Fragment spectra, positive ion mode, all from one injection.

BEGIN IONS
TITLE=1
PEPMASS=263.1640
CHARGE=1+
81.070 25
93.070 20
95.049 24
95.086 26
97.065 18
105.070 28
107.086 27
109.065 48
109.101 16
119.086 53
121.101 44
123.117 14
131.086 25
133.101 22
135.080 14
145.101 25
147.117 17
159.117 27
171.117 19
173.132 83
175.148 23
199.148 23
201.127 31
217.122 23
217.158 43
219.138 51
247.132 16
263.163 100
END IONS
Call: Level 3: related to the [M+H-H2O]+ ion of Walleminone, C=C1CC(O)C(O)C(C)C(=O)CC2C1CC2(C)C, with +CO (+27.9949 Da). That gives C16H23O3+. The scaffold is a hypothesis. It comes off at 5.0 min.
Peak assignments: 81.070 = C6H9+; 93.070 = C7H9+; 95.049 = C6H7O+; 95.086 = C7H11+; 97.065 = C6H9O+; 105.070 = C8H9+; 107.086 = C8H11+; 109.065 = C7H9O+; 109.101 = C8H13+; 119.086 = C9H11+; 123.117 = C9H15+; 135.080 = C9H11O+; 175.148 = C13H19+ (C3H4O3 lost); 199.148 = C15H19+ (CH2O2 + H2O lost); 201.127 = C14H17O+ (C2H6O2 lost); 217.158 = C15H21O+ (CH2O2 lost); 219.138 = C14H19O2+ (C2H4O lost); 263.163 = C16H23O3+ precursor

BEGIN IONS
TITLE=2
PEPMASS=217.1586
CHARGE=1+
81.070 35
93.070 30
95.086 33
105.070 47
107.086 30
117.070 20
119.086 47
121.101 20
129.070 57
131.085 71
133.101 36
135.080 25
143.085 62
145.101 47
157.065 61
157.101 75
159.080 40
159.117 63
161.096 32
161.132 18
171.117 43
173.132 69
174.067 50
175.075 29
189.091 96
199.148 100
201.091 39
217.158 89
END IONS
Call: Ion formula C15H21O+; adduct and structure open. It comes off at 5.0 min.
Peak assignments: 81.070 = C6H9+; 93.070 = C7H9+; 95.086 = C7H11+; 105.070 = C8H9+; 107.086 = C8H11+; 117.070 = C9H9+; 119.086 = C9H11+ (C6H10O lost); 129.070 = C10H9+ (C5H12O lost); 135.080 = C9H11O+ (C6H10 lost); 143.085 = C11H11+ (C4H10O lost); 159.080 = C11H11O+ (C4H10 lost); 161.096 = C11H13O+ (C4H8 lost); 161.132 = C12H17+ (C3H4O lost); 199.148 = C15H19+ (H2O lost); 217.158 = C15H21O+ precursor

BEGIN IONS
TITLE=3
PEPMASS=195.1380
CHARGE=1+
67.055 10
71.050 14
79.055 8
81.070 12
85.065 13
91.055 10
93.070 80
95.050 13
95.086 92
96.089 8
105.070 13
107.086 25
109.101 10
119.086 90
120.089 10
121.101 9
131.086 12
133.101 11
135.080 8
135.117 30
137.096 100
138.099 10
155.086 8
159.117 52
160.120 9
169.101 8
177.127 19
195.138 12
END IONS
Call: Ion formula C12H19O2+; adduct and structure open. It comes off at 5.0 min.
Peak assignments: 67.055 = C5H7+; 71.050 = C4H7O+; 79.055 = C6H7+; 81.070 = C6H9+; 85.065 = C5H9O+; 91.055 = C7H7+; 93.070 = C7H9+; 95.050 = C6H7O+; 95.086 = C7H11+; 105.070 = C8H9+ (C4H10O2 lost); 107.086 = C8H11+ (C4H8O2 lost); 109.101 = C8H13+ (C4H6O2 lost); 119.086 = C9H11+ (C3H8O2 lost); 135.080 = C9H11O+ (C3H8O lost); 137.096 = C9H13O+ (C3H6O lost); 177.127 = C12H17O+ (H2O lost); 195.138 = C12H19O2+ precursor

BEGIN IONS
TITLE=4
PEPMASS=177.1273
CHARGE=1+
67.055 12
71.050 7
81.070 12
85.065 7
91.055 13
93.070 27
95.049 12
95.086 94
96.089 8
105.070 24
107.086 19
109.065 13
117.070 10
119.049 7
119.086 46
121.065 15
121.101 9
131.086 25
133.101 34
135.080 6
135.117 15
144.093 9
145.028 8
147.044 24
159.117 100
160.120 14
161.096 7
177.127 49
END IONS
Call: Ion formula C12H17O+; adduct and structure open. It comes off at 5.0 min.
Peak assignments: 67.055 = C5H7+; 71.050 = C4H7O+; 81.070 = C6H9+ (C6H8O lost); 85.065 = C5H9O+ (C7H8 lost); 91.055 = C7H7+ (C5H10O lost); 93.070 = C7H9+ (C5H8O lost); 95.049 = C6H7O+ (C6H10 lost); 95.086 = C7H11+ (C5H6O lost); 105.070 = C8H9+ (C4H8O lost); 107.086 = C8H11+ (C4H6O lost); 109.065 = C7H9O+ (C5H8 lost); 117.070 = C9H9+ (C3H8O lost); 119.049 = C8H7O+ (C4H10 lost); 119.086 = C9H11+ (C3H6O lost); 121.065 = C8H9O+ (C4H8 lost); 135.080 = C9H11O+ (C3H6 lost); 161.096 = C11H13O+ (CH4 lost); 177.127 = C12H17O+ precursor

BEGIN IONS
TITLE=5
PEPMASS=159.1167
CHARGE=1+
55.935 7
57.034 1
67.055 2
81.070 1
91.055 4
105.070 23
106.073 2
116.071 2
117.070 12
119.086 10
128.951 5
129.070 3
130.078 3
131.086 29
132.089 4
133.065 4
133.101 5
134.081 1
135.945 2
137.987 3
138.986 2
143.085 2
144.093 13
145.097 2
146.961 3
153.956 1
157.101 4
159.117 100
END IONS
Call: Ion formula C12H15+; adduct and structure open. It comes off at 5.0 min.
Peak assignments: 67.055 = C5H7+ (C7H8 lost); 81.070 = C6H9+ (C6H6 lost); 91.055 = C7H7+ (C5H8 lost); 105.070 = C8H9+ (C4H6 lost); 117.070 = C9H9+ (C3H6 lost); 119.086 = C9H11+ (C3H4 lost); 129.070 = C10H9+ (C2H6 lost); 130.078 = C10H10+•; 143.085 = C11H11+ (CH4 lost); 144.093 = C11H12+•

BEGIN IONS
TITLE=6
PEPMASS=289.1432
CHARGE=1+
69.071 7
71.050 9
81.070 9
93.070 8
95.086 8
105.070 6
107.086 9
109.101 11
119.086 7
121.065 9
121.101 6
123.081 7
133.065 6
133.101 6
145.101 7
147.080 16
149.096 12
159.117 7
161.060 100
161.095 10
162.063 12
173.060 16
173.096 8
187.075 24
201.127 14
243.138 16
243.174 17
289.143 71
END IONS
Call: C17H21O4+; most likely C17H20O4 as [M+H]+. No structure assigned. Class: Prenol lipids. It comes off at 5.0 min.
Peak assignments: 69.071 = C5H9+; 71.050 = C4H7O+; 81.070 = C6H9+; 93.070 = C7H9+; 95.086 = C7H11+; 105.070 = C8H9+; 107.086 = C8H11+; 109.101 = C8H13+; 119.086 = C9H11+; 121.065 = C8H9O+; 123.081 = C8H11O+; 133.065 = C9H9O+; 161.060 = C10H9O2+; 173.060 = C11H9O2+; 173.096 = C12H13O+; 187.075 = C12H11O2+; 201.127 = C14H17O+ (C3H4O3 lost); 243.138 = C16H19O2+ (CH2O2 lost); 289.143 = C17H21O4+ precursor
Ranked candidates for C17H20O4 [M+H]+: 25% CC1(C(=O)O)CCCC2(C)c3ccc(O)cc3C(=O)CC12; 75% not listed

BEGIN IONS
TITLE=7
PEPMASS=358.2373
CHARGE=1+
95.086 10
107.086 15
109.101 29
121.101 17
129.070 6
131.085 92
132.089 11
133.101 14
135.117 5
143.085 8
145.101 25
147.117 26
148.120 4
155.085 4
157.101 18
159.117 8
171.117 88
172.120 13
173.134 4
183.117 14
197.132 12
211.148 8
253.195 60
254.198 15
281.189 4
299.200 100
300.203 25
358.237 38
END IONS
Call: Ion formula C22H32NO3+; adduct and structure open. Class: Prenol lipids. It comes off at 5.0 min.
Peak assignments: 95.086 = C7H11+; 107.086 = C8H11+; 109.101 = C8H13+; 129.070 = C10H9+; 143.085 = C11H11+; 183.117 = C14H15+; 197.132 = C15H17+; 211.148 = C16H19+; 253.195 = C19H25+; 281.189 = C20H25O+ (C2H7NO2 lost); 299.200 = C20H27O2+ (C2H5NO lost); 358.237 = C22H32NO3+ precursor

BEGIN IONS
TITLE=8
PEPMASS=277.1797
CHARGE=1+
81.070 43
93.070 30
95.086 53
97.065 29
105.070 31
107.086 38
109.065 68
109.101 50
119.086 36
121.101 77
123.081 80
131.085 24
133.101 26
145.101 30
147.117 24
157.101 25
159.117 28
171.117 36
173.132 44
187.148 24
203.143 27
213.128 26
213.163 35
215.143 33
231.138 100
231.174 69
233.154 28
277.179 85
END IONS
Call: Ion formula C17H25O3+; adduct and structure open. It comes off at 5.0 min.
Peak assignments: 81.070 = C6H9+; 93.070 = C7H9+; 95.086 = C7H11+; 97.065 = C6H9O+; 105.070 = C8H9+; 107.086 = C8H11+; 109.065 = C7H9O+; 109.101 = C8H13+; 119.086 = C9H11+; 123.081 = C8H11O+; 187.148 = C14H19+ (C3H6O3 lost); 203.143 = C14H19O+ (C3H6O2 lost); 213.128 = C15H17O+ (C2H8O2 lost); 213.163 = C16H21+ (CH2O2 + H2O lost); 215.143 = C15H19O+ (C2H6O2 lost); 231.138 = C15H19O2+ (C2H6O lost); 231.174 = C16H23O+ (CH2O2 lost); 233.154 = C15H21O2+ (C2H4O lost); 277.179 = C17H25O3+ precursor

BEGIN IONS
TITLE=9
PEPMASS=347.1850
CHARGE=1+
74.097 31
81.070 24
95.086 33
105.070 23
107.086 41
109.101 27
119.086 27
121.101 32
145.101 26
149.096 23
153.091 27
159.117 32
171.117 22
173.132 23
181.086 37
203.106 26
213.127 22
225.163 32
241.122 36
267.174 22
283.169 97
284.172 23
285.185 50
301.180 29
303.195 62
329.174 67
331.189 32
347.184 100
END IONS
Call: Ion formula C20H27O5+; adduct and structure open. It comes off at 5.0 min.
Peak assignments: 81.070 = C6H9+; 95.086 = C7H11+; 105.070 = C8H9+; 107.086 = C8H11+; 109.101 = C8H13+; 119.086 = C9H11+; 153.091 = C9H13O2+; 181.086 = C10H13O3+; 203.106 = C13H15O2+; 213.127 = C15H17O+; 225.163 = C17H21+; 241.122 = C16H17O2+; 267.174 = C19H23O+ (CH4O4 lost); 283.169 = C19H23O2+ (CH2O2 + H2O lost); 285.185 = C19H25O2+ (CH2O3 lost); 301.180 = C19H25O3+ (CH2O2 lost); 303.195 = C19H27O3+ (CO2 lost); 347.184 = C20H27O5+ precursor

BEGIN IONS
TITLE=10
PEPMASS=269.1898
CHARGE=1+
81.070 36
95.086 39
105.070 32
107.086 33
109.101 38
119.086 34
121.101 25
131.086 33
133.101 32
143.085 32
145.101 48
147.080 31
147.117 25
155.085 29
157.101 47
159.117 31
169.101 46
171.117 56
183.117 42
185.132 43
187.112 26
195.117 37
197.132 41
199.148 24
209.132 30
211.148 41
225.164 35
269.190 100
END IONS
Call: Ion formula C19H25O+; adduct and structure open. It comes off at 5.1 min.
Peak assignments: 81.070 = C6H9+; 95.086 = C7H11+; 105.070 = C8H9+; 107.086 = C8H11+; 109.101 = C8H13+; 119.086 = C9H11+; 143.085 = C11H11+; 155.085 = C12H11+; 169.101 = C13H13+; 183.117 = C14H15+ (C5H10O lost); 185.132 = C14H17+ (C5H8O lost); 187.112 = C13H15O+ (C6H10 lost); 195.117 = C15H15+ (C4H10O lost); 197.132 = C15H17+ (C4H8O lost); 199.148 = C15H19+ (C4H6O lost); 209.132 = C16H17+ (C3H8O lost); 211.148 = C16H19+ (C3H6O lost); 225.164 = C17H21+ (C2H4O lost); 269.190 = C19H25O+ precursor

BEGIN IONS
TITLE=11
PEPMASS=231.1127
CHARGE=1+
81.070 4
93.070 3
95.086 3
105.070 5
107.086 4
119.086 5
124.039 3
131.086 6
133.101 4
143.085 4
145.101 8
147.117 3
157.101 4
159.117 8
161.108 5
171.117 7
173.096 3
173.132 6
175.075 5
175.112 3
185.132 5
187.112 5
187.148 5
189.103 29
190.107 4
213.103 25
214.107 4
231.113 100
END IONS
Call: Ion formula C13H15N2O2+; adduct and structure open. It comes off at 5.1 min.
Peak assignments: 81.070 = C6H9+; 93.070 = C7H9+; 95.086 = C7H11+; 105.070 = C8H9+; 107.086 = C8H11+; 119.086 = C9H11+; 124.039 = C6H6NO2+; 143.085 = C11H11+ (C2H4N2O2 lost); 161.108 = C10H13N2+ (C3H2O2 lost); 173.096 = C12H13O+ (CH2N2O lost); 175.075 = C11H11O2+ (C2H4N2 lost); 175.112 = C12H15O+ (CN2O lost); 189.103 = C11H13N2O+ (C2H2O lost); 213.103 = C13H13N2O+ (H2O lost); 231.113 = C13H15N2O2+ precursor

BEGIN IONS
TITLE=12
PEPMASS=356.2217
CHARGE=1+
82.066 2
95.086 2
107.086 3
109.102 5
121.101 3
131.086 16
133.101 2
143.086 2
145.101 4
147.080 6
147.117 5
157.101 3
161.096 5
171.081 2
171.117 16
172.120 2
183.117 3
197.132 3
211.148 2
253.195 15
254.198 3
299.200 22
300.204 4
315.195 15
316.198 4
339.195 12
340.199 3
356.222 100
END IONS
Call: Ion formula probably C22H30NO3+. It comes off at 5.1 min.
Peak assignments: 82.066 = C5H8N+; 95.086 = C7H11+; 107.086 = C8H11+; 109.102 = C8H13+; 143.086 = C11H11+; 161.096 = C11H13O+; 171.081 = C12H11O+; 183.117 = C14H15+; 197.132 = C15H17+; 211.148 = C16H19+; 253.195 = C19H25+; 299.200 = C20H27O2+ (C2H3NO lost); 315.195 = C20H27O3+ (C2H3N lost); 339.195 = C22H27O3+ (NH3 lost); 356.222 = C22H30NO3+ precursor

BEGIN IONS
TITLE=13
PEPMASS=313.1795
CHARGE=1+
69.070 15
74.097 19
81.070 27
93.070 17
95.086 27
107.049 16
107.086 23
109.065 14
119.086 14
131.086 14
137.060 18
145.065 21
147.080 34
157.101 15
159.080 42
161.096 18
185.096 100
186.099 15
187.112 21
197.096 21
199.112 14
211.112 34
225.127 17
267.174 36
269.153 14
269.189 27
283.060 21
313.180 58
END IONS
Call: Ion formula C20H25O3+; adduct and structure open. It comes off at 5.1 min.
Peak assignments: 69.070 = C5H9+; 81.070 = C6H9+; 93.070 = C7H9+; 95.086 = C7H11+; 107.049 = C7H7O+; 107.086 = C8H11+; 109.065 = C7H9O+; 119.086 = C9H11+; 137.060 = C8H9O2+; 145.065 = C10H9O+; 159.080 = C11H11O+; 161.096 = C11H13O+; 185.096 = C13H13O+; 187.112 = C13H15O+; 197.096 = C14H13O+; 199.112 = C14H15O+; 211.112 = C15H15O+; 225.127 = C16H17O+ (C4H8O2 lost); 267.174 = C19H23O+ (CH2O2 lost); 269.153 = C18H21O2+ (C2H4O lost); 269.189 = C19H25O+ (CO2 lost); 313.180 = C20H25O3+ precursor

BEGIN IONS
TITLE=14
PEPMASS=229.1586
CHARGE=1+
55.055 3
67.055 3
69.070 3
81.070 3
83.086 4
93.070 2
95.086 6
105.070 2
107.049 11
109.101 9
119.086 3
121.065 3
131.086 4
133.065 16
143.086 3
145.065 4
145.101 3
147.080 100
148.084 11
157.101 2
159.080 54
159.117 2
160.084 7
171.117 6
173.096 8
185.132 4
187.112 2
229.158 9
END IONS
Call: Ion formula C16H21O+; adduct and structure open. It comes off at 5.1 min.
Peak assignments: 95.086 = C7H11+; 107.049 = C7H7O+; 109.101 = C8H13+; 133.065 = C9H9O+ (C7H12 lost); 145.065 = C10H9O+ (C6H12 lost); 159.080 = C11H11O+ (C5H10 lost); 173.096 = C12H13O+ (C4H8 lost); 229.158 = C16H21O+ precursor

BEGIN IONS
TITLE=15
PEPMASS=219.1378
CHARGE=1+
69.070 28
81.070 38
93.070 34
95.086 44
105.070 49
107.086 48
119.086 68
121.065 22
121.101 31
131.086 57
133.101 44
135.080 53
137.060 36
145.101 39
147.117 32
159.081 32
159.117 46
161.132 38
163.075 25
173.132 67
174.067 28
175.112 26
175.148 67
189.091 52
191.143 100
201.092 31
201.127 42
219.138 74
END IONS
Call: Ion formula C14H19O2+; adduct and structure open. It comes off at 5.1 min.
Peak assignments: 69.070 = C5H9+; 81.070 = C6H9+; 93.070 = C7H9+; 95.086 = C7H11+; 105.070 = C8H9+; 107.086 = C8H11+; 119.086 = C9H11+; 121.065 = C8H9O+ (C6H10O lost); 135.080 = C9H11O+ (C5H8O lost); 137.060 = C8H9O2+ (C6H10 lost); 159.081 = C11H11O+ (C3H8O lost); 161.132 = C12H17+ (C2H2O2 lost); 163.075 = C10H11O2+ (C4H8 lost); 175.112 = C12H15O+ (C2H4O lost); 175.148 = C13H19+ (CO2 lost); 189.091 = C12H13O2+ (C2H6 lost); 191.143 = C13H19O+ (CO lost); 201.127 = C14H17O+ (H2O lost); 219.138 = C14H19O2+ precursor

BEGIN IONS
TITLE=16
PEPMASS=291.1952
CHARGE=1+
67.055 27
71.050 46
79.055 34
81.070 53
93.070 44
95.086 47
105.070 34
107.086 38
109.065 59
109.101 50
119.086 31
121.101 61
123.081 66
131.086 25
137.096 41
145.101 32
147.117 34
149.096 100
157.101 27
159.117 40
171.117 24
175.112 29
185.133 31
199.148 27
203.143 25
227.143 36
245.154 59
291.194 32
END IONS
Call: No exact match. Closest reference: 11-Ketotestosterone, CC12CCC(=O)C=C1CCC1C2C(=O)CC2(C)C(O)CCC12 ([M+H]+ 303.1955), shifted by -12.0000 (-C). So [M+H]+ of C18H26O3. The link is tentative. It comes off at 5.2 min.
Peak assignments: 67.055 = C5H7+; 71.050 = C4H7O+; 79.055 = C6H7+; 81.070 = C6H9+; 93.070 = C7H9+; 95.086 = C7H11+; 105.070 = C8H9+; 107.086 = C8H11+; 109.065 = C7H9O+; 109.101 = C8H13+; 119.086 = C9H11+; 123.081 = C8H11O+; 137.096 = C9H13O+; 185.133 = C14H17+; 199.148 = C15H19+ (C3H8O3 lost); 227.143 = C16H19O+ (C2H8O2 lost); 291.194 = C18H27O3+ precursor

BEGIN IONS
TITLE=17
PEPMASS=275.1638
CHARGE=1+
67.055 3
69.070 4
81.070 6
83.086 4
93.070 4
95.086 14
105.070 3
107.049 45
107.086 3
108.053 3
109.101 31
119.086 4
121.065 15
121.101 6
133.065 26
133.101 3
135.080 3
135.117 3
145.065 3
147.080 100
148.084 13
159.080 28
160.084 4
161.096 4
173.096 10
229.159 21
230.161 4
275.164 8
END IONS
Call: Ion formula C17H23O3+; adduct and structure open. It comes off at 5.2 min.
Peak assignments: 81.070 = C6H9+; 93.070 = C7H9+; 95.086 = C7H11+; 107.049 = C7H7O+; 109.101 = C8H13+; 121.065 = C8H9O+; 133.065 = C9H9O+; 159.080 = C11H11O+; 161.096 = C11H13O+; 173.096 = C12H13O+; 229.159 = C16H21O+ (CH2O2 lost); 275.164 = C17H23O3+ precursor

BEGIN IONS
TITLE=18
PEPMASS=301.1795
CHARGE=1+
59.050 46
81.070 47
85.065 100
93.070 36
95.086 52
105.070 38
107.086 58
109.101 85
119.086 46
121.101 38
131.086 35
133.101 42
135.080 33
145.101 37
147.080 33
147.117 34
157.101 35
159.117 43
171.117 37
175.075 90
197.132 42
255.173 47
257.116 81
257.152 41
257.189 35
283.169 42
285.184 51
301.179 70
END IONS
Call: Ion formula C19H25O3+; adduct and structure open. It comes off at 5.2 min.
Peak assignments: 59.050 = C3H7O+; 81.070 = C6H9+; 85.065 = C5H9O+; 93.070 = C7H9+; 95.086 = C7H11+; 105.070 = C8H9+; 107.086 = C8H11+; 109.101 = C8H13+; 119.086 = C9H11+; 135.080 = C9H11O+; 175.075 = C11H11O2+; 197.132 = C15H17+; 301.179 = C19H25O3+ precursor

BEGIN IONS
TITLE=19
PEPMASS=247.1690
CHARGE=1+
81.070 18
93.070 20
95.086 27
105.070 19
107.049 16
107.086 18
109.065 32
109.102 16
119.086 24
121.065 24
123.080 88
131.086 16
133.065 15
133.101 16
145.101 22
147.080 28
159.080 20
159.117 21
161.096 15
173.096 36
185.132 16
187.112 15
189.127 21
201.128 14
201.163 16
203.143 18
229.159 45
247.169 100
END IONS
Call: Ion formula C16H23O2+; adduct and structure open. It comes off at 5.2 min.
Peak assignments: 81.070 = C6H9+; 93.070 = C7H9+; 95.086 = C7H11+; 105.070 = C8H9+; 107.049 = C7H7O+; 107.086 = C8H11+; 109.065 = C7H9O+; 109.102 = C8H13+; 119.086 = C9H11+; 121.065 = C8H9O+; 123.080 = C8H11O+; 133.065 = C9H9O+; 159.080 = C11H11O+ (C5H12O lost); 161.096 = C11H13O+ (C5H10O lost); 173.096 = C12H13O+ (C4H10O lost); 185.132 = C14H17+ (C2H6O2 lost); 187.112 = C13H15O+ (C3H8O lost); 189.127 = C13H17O+ (C3H6O lost); 201.128 = C14H17O+ (C2H6O lost); 201.163 = C15H21+ (CH2O2 lost); 203.143 = C14H19O+ (C2H4O lost); 229.159 = C16H21O+ (H2O lost); 247.169 = C16H23O2+ precursor

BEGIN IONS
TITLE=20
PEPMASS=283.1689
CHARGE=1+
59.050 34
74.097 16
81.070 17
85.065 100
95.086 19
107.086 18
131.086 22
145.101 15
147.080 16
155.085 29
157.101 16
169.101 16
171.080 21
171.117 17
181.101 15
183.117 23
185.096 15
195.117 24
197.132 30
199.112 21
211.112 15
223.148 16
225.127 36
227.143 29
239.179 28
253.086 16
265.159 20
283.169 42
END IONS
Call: Ion formula C19H23O2+; adduct and structure open. It comes off at 5.2 min.
Peak assignments: 59.050 = C3H7O+; 81.070 = C6H9+; 85.065 = C5H9O+; 95.086 = C7H11+; 107.086 = C8H11+; 155.085 = C12H11+; 169.101 = C13H13+; 171.080 = C12H11O+; 181.101 = C14H13+; 183.117 = C14H15+; 185.096 = C13H13O+ (C6H10O lost); 195.117 = C15H15+ (C4H8O2 lost); 197.132 = C15H17+ (C4H6O2 lost); 199.112 = C14H15O+ (C5H8O lost); 211.112 = C15H15O+ (C4H8O lost); 223.148 = C17H19+ (C2H4O2 lost); 225.127 = C16H17O+ (C3H6O lost); 227.143 = C16H19O+ (C3H4O lost); 239.179 = C18H23+ (CO2 lost); 265.159 = C19H21O+ (H2O lost); 283.169 = C19H23O2+ precursor

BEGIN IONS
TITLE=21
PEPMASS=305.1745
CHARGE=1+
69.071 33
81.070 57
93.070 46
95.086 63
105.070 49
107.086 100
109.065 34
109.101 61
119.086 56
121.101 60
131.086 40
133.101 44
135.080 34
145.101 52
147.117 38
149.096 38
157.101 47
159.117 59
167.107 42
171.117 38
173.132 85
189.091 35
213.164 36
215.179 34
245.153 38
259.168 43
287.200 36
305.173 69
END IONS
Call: Ion formula C18H25O4+; adduct and structure open. It comes off at 5.2 min.
Peak assignments: 69.071 = C5H9+; 81.070 = C6H9+; 93.070 = C7H9+; 95.086 = C7H11+; 105.070 = C8H9+; 107.086 = C8H11+; 109.065 = C7H9O+; 109.101 = C8H13+; 119.086 = C9H11+; 135.080 = C9H11O+; 167.107 = C10H15O2+; 189.091 = C12H13O2+; 213.164 = C16H21+ (C2H4O4 lost); 215.179 = C16H23+ (C2H2O4 lost); 305.173 = C18H25O4+ precursor

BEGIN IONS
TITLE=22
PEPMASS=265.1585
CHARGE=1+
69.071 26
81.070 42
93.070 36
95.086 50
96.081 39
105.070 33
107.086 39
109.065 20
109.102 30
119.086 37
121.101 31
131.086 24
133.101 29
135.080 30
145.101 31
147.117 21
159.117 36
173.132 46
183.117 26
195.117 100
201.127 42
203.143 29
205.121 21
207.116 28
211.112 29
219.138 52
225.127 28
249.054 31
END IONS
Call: Ion formula C19H21O+; adduct and structure open. Another ion of the same compound would help confirm this. It comes off at 5.2 min.
Peak assignments: 69.071 = C5H9+; 81.070 = C6H9+; 93.070 = C7H9+; 95.086 = C7H11+; 105.070 = C8H9+; 107.086 = C8H11+; 109.065 = C7H9O+; 109.102 = C8H13+; 119.086 = C9H11+; 135.080 = C9H11O+; 183.117 = C14H15+ (C5H6O lost); 195.117 = C15H15+ (C4H6O lost); 201.127 = C14H17O+ (C5H4 lost); 207.116 = C16H15+ (C3H6O lost); 211.112 = C15H15O+ (C4H6 lost); 225.127 = C16H17O+ (C3H4 lost)

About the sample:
Source given for the study: environmental samples
MS platform: Q Exactive HF
Study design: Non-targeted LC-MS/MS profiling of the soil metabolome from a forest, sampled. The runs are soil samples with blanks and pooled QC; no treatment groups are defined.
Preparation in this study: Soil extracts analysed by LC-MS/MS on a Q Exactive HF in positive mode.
Method: positive mode LC-MS/MS, Q Exactive HF
Setting: forest
Material: forest soil
Dataset: Tuebingen Forest Soil Meta-Metabolome
